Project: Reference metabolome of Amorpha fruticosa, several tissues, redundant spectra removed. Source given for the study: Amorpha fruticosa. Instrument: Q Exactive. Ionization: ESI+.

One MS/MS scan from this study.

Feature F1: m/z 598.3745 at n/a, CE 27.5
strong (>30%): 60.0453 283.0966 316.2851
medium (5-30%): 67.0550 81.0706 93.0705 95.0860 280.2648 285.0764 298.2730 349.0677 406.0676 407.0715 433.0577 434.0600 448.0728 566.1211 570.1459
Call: No annotation.
